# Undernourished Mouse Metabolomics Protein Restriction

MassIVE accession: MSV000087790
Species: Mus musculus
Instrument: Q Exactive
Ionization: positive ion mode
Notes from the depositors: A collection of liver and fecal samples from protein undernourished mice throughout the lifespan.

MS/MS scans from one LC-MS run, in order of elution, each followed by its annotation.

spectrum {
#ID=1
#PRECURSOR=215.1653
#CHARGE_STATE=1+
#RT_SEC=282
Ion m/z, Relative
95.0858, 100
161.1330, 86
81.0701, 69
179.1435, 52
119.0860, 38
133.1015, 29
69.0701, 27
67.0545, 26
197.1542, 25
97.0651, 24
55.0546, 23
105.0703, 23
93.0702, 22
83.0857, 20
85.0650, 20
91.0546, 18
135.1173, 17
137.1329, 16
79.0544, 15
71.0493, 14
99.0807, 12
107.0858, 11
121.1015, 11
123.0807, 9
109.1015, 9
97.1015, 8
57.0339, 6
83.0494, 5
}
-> Peaks explained: 161.1330 C12H17+, 95.0858 C7H11+. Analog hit: 12-Hydroxy lauric acid | O=C(O)CCCCCCCCCCCO | [M+H]+ | delta -2.0157 | -H2. Formula C12H22O3, [M+H]+. Suggests two fewer hydrogens (one more ring or double bond). The link is tentative.

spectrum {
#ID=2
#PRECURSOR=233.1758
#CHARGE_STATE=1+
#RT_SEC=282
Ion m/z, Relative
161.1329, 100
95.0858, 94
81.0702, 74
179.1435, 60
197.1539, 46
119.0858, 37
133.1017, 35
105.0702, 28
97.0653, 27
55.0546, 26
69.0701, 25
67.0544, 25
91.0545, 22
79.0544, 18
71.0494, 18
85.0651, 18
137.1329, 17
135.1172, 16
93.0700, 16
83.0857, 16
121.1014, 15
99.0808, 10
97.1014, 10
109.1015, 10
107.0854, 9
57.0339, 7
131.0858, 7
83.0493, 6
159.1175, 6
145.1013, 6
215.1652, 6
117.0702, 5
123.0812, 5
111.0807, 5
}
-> Fragments: 197.1539 C12H21O2+, 179.1435 C12H19O+, 161.1329 C12H17+, 119.0858 C9H11+, 95.0858 C7H11+, 81.0702 C6H9+. Likely formula C12H24O4 ([M+H]+, ion C12H25O4+). Confidence 0.99.
Chance of each structure for C12H24O4 [M+H]+: 11,12-dihydroxydodecanoic acid, O=C(O)CCCCCCCCCC(O)CO 4%; O=C(O)CCCCC(O)CCCCCCO (in silico) 3%; O=C(O)CCCCCC(O)CCCCCO (in silico) 3%; not listed 90%

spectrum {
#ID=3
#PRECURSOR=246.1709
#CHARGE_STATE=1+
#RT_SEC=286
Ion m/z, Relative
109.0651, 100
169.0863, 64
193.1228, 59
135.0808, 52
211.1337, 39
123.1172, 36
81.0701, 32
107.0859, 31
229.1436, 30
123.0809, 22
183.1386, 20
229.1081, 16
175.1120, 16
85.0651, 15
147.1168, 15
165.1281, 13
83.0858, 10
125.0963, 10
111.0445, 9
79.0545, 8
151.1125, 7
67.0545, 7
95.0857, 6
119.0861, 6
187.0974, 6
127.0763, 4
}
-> Ion formula C12H24NO4+; adduct and structure open. Another ion of the same compound would help confirm this. Confidence 0.93.

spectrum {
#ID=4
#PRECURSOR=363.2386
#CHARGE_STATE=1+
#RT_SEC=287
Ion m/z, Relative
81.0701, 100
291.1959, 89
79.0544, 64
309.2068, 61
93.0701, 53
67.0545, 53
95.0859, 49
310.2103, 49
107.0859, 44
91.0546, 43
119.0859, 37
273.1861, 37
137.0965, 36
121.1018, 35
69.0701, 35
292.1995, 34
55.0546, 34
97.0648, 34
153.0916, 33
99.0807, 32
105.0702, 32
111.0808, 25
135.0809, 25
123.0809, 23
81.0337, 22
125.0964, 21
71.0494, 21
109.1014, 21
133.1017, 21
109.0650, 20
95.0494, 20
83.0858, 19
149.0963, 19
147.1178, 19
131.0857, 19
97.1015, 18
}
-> Likely formula C18H34O7 ([M+H]+, ion C18H35O7+). Confidence 0.96.

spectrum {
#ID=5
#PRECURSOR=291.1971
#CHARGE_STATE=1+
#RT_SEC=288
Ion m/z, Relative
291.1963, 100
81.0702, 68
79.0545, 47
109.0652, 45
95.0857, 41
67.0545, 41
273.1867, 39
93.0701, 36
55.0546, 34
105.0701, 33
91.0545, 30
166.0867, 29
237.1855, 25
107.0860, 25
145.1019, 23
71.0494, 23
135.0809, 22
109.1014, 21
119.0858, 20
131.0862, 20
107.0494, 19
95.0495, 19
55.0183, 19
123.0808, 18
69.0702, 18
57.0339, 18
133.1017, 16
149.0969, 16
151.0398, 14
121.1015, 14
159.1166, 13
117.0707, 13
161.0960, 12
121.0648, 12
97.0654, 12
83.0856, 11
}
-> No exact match. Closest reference: FA 18:3;O2 ([M+H-H2O]+ 293.2111), shifted by -2.0157 (-H2). That gives C18H27O3+. The link is tentative. May be an in-source fragment of 4.

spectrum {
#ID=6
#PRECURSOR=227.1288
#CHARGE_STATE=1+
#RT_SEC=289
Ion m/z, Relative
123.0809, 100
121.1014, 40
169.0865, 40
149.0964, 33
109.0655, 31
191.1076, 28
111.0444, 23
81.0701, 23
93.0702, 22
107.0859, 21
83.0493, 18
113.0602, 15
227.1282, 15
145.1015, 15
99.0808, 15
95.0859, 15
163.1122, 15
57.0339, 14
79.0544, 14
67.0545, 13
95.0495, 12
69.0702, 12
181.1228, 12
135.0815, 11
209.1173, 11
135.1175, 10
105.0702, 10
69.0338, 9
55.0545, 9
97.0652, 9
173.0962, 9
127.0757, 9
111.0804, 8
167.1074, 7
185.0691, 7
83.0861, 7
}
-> Main product ions: 191.1076 C12H15O2+, 169.0865 C9H13O3+, 149.0964 C10H13O+, 123.0809 C8H11O+, 121.1014 C9H13+, 109.0655 C7H9O+. Ion formula C12H19O4+; adduct and structure open. Confidence 1.00.

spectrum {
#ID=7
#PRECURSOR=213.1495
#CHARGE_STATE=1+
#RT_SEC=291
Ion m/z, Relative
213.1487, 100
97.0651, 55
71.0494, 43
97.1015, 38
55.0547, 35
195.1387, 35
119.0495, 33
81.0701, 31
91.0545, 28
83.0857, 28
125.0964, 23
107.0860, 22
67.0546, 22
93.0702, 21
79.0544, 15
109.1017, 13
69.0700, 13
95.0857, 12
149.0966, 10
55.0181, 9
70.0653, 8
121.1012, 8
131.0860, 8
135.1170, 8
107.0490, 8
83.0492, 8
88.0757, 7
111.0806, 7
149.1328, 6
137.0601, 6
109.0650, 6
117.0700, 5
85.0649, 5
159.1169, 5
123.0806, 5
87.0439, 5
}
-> Fragments: 97.1015 C7H13+, 97.0651 C6H9O+, 71.0494 C4H7O+. The ion is best explained as C12H21O3+.

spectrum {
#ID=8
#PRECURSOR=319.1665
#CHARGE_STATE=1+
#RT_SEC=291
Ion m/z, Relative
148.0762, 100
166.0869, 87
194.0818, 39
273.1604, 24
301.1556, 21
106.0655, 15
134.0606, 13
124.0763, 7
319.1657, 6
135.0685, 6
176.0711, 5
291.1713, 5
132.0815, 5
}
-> Likely formula C17H22N2O4 ([M+H]+, ion C17H23N2O4+). Confidence 0.92.

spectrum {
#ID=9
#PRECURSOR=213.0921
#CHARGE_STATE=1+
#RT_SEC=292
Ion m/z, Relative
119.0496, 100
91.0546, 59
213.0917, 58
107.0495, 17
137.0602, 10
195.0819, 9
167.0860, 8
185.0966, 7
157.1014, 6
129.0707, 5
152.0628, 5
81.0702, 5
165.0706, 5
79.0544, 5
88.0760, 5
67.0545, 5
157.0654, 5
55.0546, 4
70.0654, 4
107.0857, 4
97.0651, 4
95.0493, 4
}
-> Ion formula C14H13O2+; adduct and structure open. Confidence 1.00.

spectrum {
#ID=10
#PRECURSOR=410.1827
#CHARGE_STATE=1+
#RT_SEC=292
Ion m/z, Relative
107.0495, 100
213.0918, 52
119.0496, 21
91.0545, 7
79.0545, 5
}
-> Main product ions: 213.0918 C14H13O2+, 107.0495 C7H7O+. Likely formula C20H24O8 ([M+NH4]+, ion C20H28NO8+). Confidence 0.99.

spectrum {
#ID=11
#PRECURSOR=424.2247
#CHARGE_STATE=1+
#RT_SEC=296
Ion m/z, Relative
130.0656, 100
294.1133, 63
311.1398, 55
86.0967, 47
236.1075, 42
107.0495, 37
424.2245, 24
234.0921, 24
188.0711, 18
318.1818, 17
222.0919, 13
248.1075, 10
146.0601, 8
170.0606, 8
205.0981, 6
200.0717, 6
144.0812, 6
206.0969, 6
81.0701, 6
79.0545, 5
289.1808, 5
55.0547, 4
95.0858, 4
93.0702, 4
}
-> Likely formula C24H29N3O4 ([M+H]+, ion C24H30N3O4+). Class: Carboxylic acids and derivatives. Confidence 0.96.

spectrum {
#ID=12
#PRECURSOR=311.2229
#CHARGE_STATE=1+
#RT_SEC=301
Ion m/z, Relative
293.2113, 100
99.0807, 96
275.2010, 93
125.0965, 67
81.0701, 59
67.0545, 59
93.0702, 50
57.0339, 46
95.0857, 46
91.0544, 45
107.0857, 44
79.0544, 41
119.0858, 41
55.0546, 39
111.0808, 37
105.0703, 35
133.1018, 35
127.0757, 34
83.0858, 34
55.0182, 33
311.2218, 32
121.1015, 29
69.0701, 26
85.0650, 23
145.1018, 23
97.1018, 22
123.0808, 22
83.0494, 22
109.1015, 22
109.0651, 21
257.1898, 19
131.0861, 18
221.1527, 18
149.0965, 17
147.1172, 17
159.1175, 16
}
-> Ion formula C18H31O4+; adduct and structure open. Class: Fatty Acyls. Confidence 1.00.

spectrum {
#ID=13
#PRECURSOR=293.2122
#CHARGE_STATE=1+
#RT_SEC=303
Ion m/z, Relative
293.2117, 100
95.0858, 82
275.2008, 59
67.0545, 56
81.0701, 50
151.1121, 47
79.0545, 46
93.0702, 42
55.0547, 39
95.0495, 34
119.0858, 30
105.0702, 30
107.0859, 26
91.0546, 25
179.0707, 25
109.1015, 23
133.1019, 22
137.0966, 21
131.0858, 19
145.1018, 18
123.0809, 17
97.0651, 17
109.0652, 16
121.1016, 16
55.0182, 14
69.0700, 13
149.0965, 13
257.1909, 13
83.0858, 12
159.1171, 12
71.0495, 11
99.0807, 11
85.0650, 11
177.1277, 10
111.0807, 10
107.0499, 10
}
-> Ion formula C18H29O3+; adduct and structure open. Class: Fatty Acyls. Confidence 1.00. Possibly an in-source product of 12.

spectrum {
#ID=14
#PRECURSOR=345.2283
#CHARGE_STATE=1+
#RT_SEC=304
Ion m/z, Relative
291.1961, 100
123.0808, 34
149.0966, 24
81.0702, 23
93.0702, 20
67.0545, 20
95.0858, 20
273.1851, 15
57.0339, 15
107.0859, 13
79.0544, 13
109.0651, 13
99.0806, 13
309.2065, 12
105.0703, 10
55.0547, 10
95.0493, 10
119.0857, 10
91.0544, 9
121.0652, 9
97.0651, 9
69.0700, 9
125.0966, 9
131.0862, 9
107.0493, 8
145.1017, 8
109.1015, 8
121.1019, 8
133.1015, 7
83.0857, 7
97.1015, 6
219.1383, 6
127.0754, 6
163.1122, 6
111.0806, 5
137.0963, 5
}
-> Ion formula C18H33O6+; adduct and structure open. Another ion of the same compound would help confirm this. Confidence 0.98.

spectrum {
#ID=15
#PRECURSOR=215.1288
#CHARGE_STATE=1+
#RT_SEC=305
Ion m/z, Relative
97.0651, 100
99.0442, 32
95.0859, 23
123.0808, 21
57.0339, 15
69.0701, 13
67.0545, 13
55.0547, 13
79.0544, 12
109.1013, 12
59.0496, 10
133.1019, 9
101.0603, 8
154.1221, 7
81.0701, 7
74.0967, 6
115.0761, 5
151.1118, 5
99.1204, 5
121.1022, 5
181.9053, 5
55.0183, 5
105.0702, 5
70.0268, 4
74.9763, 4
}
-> Main product ions: 123.0808 C8H11O+, 99.0442 C5H7O2+, 97.0651 C6H9O+, 95.0859 C7H11+, 69.0701 C5H9+, 57.0339 C3H5O+. Likely formula C11H18O4 ([M+H]+, ion C11H19O4+). Confidence 0.92.

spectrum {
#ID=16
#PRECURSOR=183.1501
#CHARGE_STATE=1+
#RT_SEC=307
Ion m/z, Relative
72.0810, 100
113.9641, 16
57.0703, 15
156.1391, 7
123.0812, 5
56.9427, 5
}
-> Main product ions: 72.0810 C4H10N+, 57.0703 C4H9+. Likely formula C10H18N2O ([M+H]+, ion C10H19N2O+). Confidence 0.97.

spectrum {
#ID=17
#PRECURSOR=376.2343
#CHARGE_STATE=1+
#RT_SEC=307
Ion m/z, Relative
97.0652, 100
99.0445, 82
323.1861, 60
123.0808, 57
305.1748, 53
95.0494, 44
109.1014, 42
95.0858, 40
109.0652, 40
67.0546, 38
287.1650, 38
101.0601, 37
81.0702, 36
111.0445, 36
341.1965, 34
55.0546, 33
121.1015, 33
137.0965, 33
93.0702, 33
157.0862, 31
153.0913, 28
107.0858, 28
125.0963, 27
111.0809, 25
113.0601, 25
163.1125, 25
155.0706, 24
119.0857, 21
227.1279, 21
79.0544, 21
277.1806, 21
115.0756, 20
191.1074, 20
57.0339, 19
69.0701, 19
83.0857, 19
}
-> Likely formula C18H30O7 ([M+NH4]+, ion C18H34NO7+). Confidence 0.97.

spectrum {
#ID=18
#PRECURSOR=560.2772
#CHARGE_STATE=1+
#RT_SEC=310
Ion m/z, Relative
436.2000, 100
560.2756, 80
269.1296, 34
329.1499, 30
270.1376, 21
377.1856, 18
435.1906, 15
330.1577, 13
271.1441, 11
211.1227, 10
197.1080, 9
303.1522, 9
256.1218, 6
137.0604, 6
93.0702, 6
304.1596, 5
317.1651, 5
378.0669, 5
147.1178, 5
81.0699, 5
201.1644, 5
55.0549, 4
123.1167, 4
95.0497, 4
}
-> Unassigned.
